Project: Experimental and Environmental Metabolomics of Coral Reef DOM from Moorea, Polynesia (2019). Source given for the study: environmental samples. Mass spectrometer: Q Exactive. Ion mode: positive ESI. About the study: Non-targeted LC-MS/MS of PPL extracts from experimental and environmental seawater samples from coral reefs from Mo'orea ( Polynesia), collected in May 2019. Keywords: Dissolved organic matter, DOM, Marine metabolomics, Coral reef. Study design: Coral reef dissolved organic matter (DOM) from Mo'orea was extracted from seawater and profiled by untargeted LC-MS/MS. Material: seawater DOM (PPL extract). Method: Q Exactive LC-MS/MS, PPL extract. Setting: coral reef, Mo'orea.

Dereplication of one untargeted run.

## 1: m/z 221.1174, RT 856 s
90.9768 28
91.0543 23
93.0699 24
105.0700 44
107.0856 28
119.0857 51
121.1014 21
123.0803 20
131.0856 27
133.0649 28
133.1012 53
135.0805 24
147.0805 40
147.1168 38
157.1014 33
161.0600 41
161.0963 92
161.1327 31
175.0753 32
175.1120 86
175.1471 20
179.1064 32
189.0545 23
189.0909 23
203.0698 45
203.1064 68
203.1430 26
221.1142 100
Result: Not annotated.

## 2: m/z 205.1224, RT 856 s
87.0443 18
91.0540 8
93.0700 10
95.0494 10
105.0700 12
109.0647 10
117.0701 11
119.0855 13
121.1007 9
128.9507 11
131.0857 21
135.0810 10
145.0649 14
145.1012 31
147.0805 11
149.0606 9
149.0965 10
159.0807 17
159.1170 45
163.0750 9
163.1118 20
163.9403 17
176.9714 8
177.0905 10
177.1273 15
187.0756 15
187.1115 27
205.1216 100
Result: Composition C13H17O2+; not identified further.
Peak formulas, by exact mass: 205.1216: precursor | 187.1115: C13H15O+ (loss of H2O) | 177.1273: C12H17O+ (loss of CO) | 177.0905: C11H13O2+ (loss of C2H4) | 163.1118: C11H15O+ (loss of C2H2O) | 163.0750: C10H11O2+ (loss of C3H6) | 159.1170: C12H15+ (loss of CH2O2) | 159.0807: C11H11O+ (loss of C2H6O) | 149.0965: C10H13O+ (loss of C3H4O) | 149.0606: C9H9O2+ (loss of C4H8) | 147.0805: C10H11O+ (loss of C3H6O) | 145.1012: C11H13+ (loss of C2H4O2) | 145.0649: C10H9O+ (loss of C3H8O) | 135.0810: C9H11O+ (loss of C4H6O) | 131.0857: C10H11+ (loss of C3H6O2) | 121.1007: C9H13+ (loss of C4H4O2) | 119.0855: C9H11+ (loss of C4H6O2) | 117.0701: C9H9+ (loss of C4H8O2) | 109.0647: C7H9O+ (loss of C6H8O) | 105.0700: C8H9+ | 95.0494: C6H7O+ | 93.0700: C7H9+ | 91.0540: C7H7+ | 87.0443: C4H7O2+

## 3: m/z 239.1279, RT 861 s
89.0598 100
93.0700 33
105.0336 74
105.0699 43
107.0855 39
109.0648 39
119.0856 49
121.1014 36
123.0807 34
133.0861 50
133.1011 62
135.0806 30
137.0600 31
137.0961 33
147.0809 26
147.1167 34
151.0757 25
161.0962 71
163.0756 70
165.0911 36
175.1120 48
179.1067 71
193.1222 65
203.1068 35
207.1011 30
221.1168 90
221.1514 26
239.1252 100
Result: Not annotated.

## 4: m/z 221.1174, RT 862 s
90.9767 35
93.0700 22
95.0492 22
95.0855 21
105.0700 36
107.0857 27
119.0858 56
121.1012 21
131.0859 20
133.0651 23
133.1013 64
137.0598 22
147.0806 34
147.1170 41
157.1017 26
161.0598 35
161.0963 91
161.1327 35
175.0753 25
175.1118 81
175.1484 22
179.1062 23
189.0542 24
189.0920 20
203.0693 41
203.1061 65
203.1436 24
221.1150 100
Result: Unassigned.

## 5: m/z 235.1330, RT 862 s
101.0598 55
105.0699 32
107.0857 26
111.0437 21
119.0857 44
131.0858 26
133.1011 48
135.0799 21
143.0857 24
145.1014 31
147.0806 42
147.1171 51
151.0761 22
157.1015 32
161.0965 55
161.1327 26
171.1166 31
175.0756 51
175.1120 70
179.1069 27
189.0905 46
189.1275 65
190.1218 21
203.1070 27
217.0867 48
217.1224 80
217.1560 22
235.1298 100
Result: Unknown.

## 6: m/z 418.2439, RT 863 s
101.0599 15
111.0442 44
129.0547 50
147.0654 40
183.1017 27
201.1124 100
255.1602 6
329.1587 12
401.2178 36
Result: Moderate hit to (AA-BD)2 cylic, O=C1CCCCC(=O)OCCCCOC(=O)CCCCC(=O)OCCCCO1; C20H32O8 as [M+NH4]+. The formula is firmer than the structure.
Peak formulas, by exact mass: 401.2178: C20H33O8+ (loss of NH3) | 255.1602: C14H23O4+ | 201.1124: C10H17O4+ | 183.1017: C10H15O3+ | 147.0654: C6H11O4+ | 129.0547: C6H9O3+ | 111.0442: C6H7O2+ | 101.0599: C5H9O2+

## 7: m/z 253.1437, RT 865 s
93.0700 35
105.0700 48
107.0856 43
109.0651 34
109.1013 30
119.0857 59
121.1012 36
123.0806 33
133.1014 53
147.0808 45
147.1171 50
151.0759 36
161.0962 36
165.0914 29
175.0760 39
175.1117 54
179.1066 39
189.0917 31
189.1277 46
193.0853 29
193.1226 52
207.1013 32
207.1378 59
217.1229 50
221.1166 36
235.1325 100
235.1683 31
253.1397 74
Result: Unassigned.

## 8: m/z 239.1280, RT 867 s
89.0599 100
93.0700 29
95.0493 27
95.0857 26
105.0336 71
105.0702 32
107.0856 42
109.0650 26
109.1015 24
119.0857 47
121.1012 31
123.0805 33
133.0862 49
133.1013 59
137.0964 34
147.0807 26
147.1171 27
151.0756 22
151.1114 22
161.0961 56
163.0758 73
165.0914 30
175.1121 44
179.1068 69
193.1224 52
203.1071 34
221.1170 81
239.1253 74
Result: No confident match or formula.

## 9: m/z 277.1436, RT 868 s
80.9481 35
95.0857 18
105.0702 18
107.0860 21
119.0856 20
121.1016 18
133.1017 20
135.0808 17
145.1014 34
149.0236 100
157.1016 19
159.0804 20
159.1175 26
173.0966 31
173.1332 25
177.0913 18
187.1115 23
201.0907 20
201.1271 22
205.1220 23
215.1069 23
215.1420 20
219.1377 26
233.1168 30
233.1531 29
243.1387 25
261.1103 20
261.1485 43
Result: Composition C16H21O4+; not identified further.
Peak formulas, by exact mass: 233.1531: C15H21O2+ (loss of CO2) | 233.1168: C14H17O3+ (loss of C2H4O) | 219.1377: C14H19O2+ (loss of C2H2O2) | 215.1069: C14H15O2+ (loss of C2H6O2) | 205.1220: C13H17O2+ (loss of C3H4O2) | 201.1271: C14H17O+ (loss of C2H4O3) | 201.0907: C13H13O2+ (loss of C3H8O2) | 187.1115: C13H15O+ (loss of C3H6O3) | 177.0913: C11H13O2+ | 173.1332: C13H17+ | 173.0966: C12H13O+ | 159.1175: C12H15+ | 159.0804: C11H11O+ | 157.1016: C12H13+ | 149.0236: C8H5O3+ | 145.1014: C11H13+ | 135.0808: C9H11O+ | 133.1017: C10H13+ | 121.1016: C9H13+ | 119.0856: C9H11+ | 107.0860: C8H11+ | 105.0702: C8H9+ | 95.0857: C7H11+

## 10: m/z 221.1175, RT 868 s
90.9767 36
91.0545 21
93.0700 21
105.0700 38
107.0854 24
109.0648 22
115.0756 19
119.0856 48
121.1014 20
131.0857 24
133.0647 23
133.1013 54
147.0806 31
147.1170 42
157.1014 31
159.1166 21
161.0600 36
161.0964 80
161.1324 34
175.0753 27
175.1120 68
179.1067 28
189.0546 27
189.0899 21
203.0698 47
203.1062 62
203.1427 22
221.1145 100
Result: Unknown.

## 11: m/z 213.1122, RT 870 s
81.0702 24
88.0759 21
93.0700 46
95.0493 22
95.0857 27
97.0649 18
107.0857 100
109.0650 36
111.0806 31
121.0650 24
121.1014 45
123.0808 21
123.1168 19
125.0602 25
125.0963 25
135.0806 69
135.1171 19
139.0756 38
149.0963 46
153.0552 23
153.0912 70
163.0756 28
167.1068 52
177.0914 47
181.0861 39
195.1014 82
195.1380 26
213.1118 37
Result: Composition C11H17O4+; not identified further.
Peak formulas, by exact mass: 213.1118: precursor | 195.1014: C11H15O3+ (loss of H2O) | 181.0861: C10H13O3+ (loss of CH4O) | 177.0914: C11H13O2+ (loss of 2 H2O) | 167.1068: C10H15O2+ (loss of CH2O2) | 163.0756: C10H11O2+ (loss of CH6O2) | 153.0912: C9H13O2+ (loss of C2H4O2) | 153.0552: C8H9O3+ (loss of C3H8O) | 149.0963: C10H13O+ (loss of CH2O2 + H2O) | 139.0756: C8H11O2+ (loss of C3H6O2) | 135.1171: C10H15+ (loss of CH2O4) | 135.0806: C9H11O+ (loss of C2H6O3) | 125.0963: C8H13O+ (loss of C3H4O3) | 125.0602: C7H9O2+ (loss of C4H8O2) | 123.1168: C9H15+ (loss of C2H2O4) | 123.0808: C8H11O+ (loss of C3H6O3) | 121.1014: C9H13+ (loss of C2H4O4) | 121.0650: C8H9O+ (loss of C3H8O3) | 111.0806: C7H11O+ | 109.0650: C7H9O+ | 107.0857: C8H11+ | 97.0649: C6H9O+ | 95.0857: C7H11+ | 95.0493: C6H7O+ | 93.0700: C7H9+ | 81.0702: C6H9+
